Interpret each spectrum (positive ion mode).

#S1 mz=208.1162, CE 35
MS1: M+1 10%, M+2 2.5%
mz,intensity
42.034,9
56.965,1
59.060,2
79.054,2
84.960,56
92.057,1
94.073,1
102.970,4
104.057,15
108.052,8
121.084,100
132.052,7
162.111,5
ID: Unassigned. Retention 9.4 min.

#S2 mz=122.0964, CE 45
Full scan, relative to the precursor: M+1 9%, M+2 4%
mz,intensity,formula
41.038,5,C3H5+
42.034,27,C2H4N+
53.038,13,C4H5+
55.054,1,
56.965,41,
62.929,1,
65.038,3,C5H5+
66.046,2,
67.054,1,
74.975,1,
77.038,2,C6H5+
78.997,1,
79.018,1,
79.054,48,C6H7+
80.049,1,
81.070,14,C6H9+
82.065,1,
94.065,2,C6H8N+
95.049,4,
97.008,1,
105.044,1,
105.070,1,
106.065,9,C7H8N+
107.073,14,C7H9N+•
120.081,1,
122.096,100,precursor
ID: Composition C8H12N+; not identified further. Likely class: Pyridines and derivatives. Retention 9.7 min.

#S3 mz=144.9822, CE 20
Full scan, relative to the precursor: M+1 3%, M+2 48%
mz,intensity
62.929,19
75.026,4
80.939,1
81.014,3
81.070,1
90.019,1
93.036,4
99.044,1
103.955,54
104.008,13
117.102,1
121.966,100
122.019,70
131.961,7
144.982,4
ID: Not annotated. Retention 9.7 min.

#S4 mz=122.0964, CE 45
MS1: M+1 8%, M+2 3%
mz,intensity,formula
41.038,5,C3H5+
42.034,25,C2H4N+
53.038,13,C4H5+
55.054,1,
56.965,37,
62.929,1,
65.038,3,C5H5+
66.046,2,
67.054,1,
70.012,1,
77.038,2,C6H5+
78.997,1,
79.018,1,
79.054,49,C6H7+
80.049,1,
81.070,14,C6H9+
82.065,1,
94.065,2,C6H8N+
95.049,4,
97.007,2,
105.045,1,
105.070,1,
106.065,8,C7H8N+
107.073,13,C7H9N+•
120.081,1,
122.096,100,precursor
ID: Likely formula C8H11N ([M+H]+, ion C8H12N+). Likely class: Pyridines and derivatives. Retention 9.5 min.
Possible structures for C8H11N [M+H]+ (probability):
  2,4,6-Trimethylpyridine, Cc1cc(C)nc(C)c1, p=57%
  2,3,6-trimethylpyridine, Cc1ccc(C)c(C)n1, p=5%
  something else, p=38%

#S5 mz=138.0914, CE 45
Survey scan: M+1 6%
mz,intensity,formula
41.038,6,C3H5+
42.034,3,
43.002,2,
43.018,8,C2H3O+
55.054,3,
55.934,48,
56.965,9,
59.943,2,
67.054,6,C5H7+
68.049,2,
77.038,2,
78.949,33,
79.054,19,C6H7+
79.949,3,
80.013,2,
80.049,3,
81.070,3,
82.073,3,
91.054,6,C7H7+
93.070,10,C7H9+
94.065,8,C6H8N+
95.049,7,C6H7O+
95.073,17,
96.080,4,C6H10N+
96.960,17,
106.065,7,C7H8N+
108.080,2,
110.060,3,
110.096,4,C7H12N+
114.971,48,
115.970,4,
120.081,15,C8H10N+
121.088,100,C8H11N+•
138.091,38,precursor
ID: Composition C8H12NO+; not identified further. Retention 9.6 min.
Possible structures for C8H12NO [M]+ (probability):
  1-hydroxy-3,4,5-trimethylpyridin-1-ium, Cc1c[n+](O)cc(C)c1C, p=19%
  1-hydroxy-2,4,6-trimethylpyridin-1-ium, Cc1cc(C)[n+](O)c(C)c1, p=9%
  1-hydroxy-2,3,4-trimethylpyridin-1-ium, Cc1cc[n+](O)c(C)c1C, p=7%
  1-hydroxy-2,4,5-trimethylpyridin-1-ium, Cc1cc(C)[n+](O)cc1C, p=5%
  1-hydroxy-2,3,6-trimethylpyridin-1-ium, Cc1ccc(C)[n+](O)c1C, p=4%
  something else, p=56%

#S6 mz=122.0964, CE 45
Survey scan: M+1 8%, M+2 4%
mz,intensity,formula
41.038,6,C3H5+
42.034,30,C2H4N+
46.996,1,
53.038,13,C4H5+
55.054,2,
56.965,43,
62.929,1,
65.038,3,C5H5+
66.046,1,
67.054,1,
77.038,3,C6H5+
78.997,1,
79.018,1,
79.054,50,C6H7+
81.070,14,C6H9+
82.065,1,
94.065,2,
95.049,4,
97.007,1,
105.044,1,
106.065,8,C7H8N+
107.073,14,C7H9N+•
120.081,1,
122.096,100,precursor
ID: Likely formula C8H11N ([M+H]+, ion C8H12N+). Likely class: Pyridines and derivatives. Retention 9.6 min.
Possible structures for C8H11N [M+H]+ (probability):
  2,4,6-Trimethylpyridine, Cc1cc(C)nc(C)c1, p=57%
  2,3,6-trimethylpyridine, Cc1ccc(C)c(C)n1, p=5%
  something else, p=38%

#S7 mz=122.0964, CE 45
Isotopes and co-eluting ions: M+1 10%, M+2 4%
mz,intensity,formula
41.038,5,C3H5+
42.034,31,C2H4N+
53.038,13,C4H5+
55.054,2,
56.965,45,
62.929,1,
65.038,3,C5H5+
66.046,2,
67.054,1,
74.975,1,
77.038,3,C6H5+
78.997,1,
79.018,1,
79.054,53,C6H7+
80.049,1,
81.070,14,C6H9+
82.065,1,
94.065,2,
95.049,5,
97.007,1,
105.045,1,
106.065,9,C7H8N+
107.073,13,C7H9N+•
120.081,1,
122.096,100,precursor
ID: Likely formula C8H11N ([M+H]+, ion C8H12N+). Likely class: Pyridines and derivatives. Retention 9.8 min.
Possible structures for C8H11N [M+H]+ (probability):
  2,4,6-Trimethylpyridine, Cc1cc(C)nc(C)c1, p=57%
  2,3,6-trimethylpyridine, Cc1ccc(C)c(C)n1, p=5%
  something else, p=38%

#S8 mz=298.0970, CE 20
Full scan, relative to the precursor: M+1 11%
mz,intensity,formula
53.084,1,
97.028,1,
100.914,1,
136.062,100,C5H6N5+ protonated adenine
145.032,3,
147.101,1,
163.042,3,
295.057,1,
298.097,2,precursor
ID: 5'-methylthioadenosine, CSCC1OC(n2cnc3c(N)ncnc32)C(O)C1O; C11H15N5O3S, [M+H]+. No standard was run. Likely class: 5'-deoxyribonucleosides. Retention 9.4 min.
Possible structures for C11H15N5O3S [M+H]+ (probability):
  5'-methylthioadenosine, CSCC1OC(n2cnc3c(N)ncnc32)C(O)C1O, p=95%
  something else, p=5%

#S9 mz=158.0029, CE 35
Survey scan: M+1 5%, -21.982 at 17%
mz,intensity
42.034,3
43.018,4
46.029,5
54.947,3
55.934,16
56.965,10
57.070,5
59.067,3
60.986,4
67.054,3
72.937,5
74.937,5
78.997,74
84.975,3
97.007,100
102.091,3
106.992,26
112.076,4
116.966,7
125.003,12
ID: Unknown. Retention 9.4 min.

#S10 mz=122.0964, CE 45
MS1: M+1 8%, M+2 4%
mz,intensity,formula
41.038,5,C3H5+
42.034,24,C2H4N+
53.038,12,C4H5+
55.054,2,
56.965,35,
60.986,1,
62.929,2,
65.038,3,C5H5+
66.046,2,
67.054,1,
70.012,1,
77.038,2,C6H5+
78.997,1,
79.018,1,
79.054,49,C6H7+
80.049,1,
81.070,13,C6H9+
82.065,1,
94.065,2,
95.049,6,
97.007,1,
105.044,1,
105.070,1,
106.065,9,C7H8N+
107.073,14,C7H9N+•
120.081,1,
122.096,100,precursor
ID: Likely formula C8H11N ([M+H]+, ion C8H12N+). Likely class: Pyridines and derivatives. Retention 9.4 min.
Possible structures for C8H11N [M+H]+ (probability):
  2,4,6-Trimethylpyridine, Cc1cc(C)nc(C)c1, p=57%
  2,3,6-trimethylpyridine, Cc1ccc(C)c(C)n1, p=5%
  something else, p=38%

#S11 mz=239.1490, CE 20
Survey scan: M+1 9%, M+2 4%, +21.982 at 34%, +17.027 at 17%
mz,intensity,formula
45.033,71,C2H5O+
59.047,1,
89.059,100,C4H9O2+
93.907,1,
94.867,1,
111.105,1,
123.080,2,
133.086,37,C6H13O3+
139.053,1,
143.164,1,
151.096,2,
166.973,1,
175.112,1,
177.112,2,
195.122,1,
ID: Composition C10H23O6+; not identified further. Likely class: Organooxygen compounds. Retention 9.5 min.

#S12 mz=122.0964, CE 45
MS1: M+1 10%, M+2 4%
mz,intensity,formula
41.038,5,C3H5+
42.034,25,C2H4N+
53.038,13,C4H5+
55.054,2,
56.965,39,
62.929,1,
65.038,3,C5H5+
66.046,2,
67.054,1,
77.038,2,C6H5+
78.997,1,
79.018,1,
79.054,50,C6H7+
81.070,13,C6H9+
82.065,1,
94.065,2,
95.049,5,
97.007,1,
105.044,1,
105.070,1,
106.065,8,C7H8N+
107.073,14,C7H9N+•
120.080,1,
122.096,100,precursor
ID: Likely formula C8H11N ([M+H]+, ion C8H12N+). Likely class: Pyridines and derivatives. Retention 9.5 min.
Possible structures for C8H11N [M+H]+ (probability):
  2,4,6-Trimethylpyridine, Cc1cc(C)nc(C)c1, p=57%
  2,3,6-trimethylpyridine, Cc1ccc(C)c(C)n1, p=5%
  something else, p=38%

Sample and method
Organism: Homo sapiens
MS platform: Thermo Orbitrap Fusion Lumos Tribrid
Material: CAR-T cells
Health: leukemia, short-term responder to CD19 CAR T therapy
Method: reversed-phase positive mode
Treatment: rapamycin (mTOR inhibitor)
Sample: outcome: Short term responders
Study: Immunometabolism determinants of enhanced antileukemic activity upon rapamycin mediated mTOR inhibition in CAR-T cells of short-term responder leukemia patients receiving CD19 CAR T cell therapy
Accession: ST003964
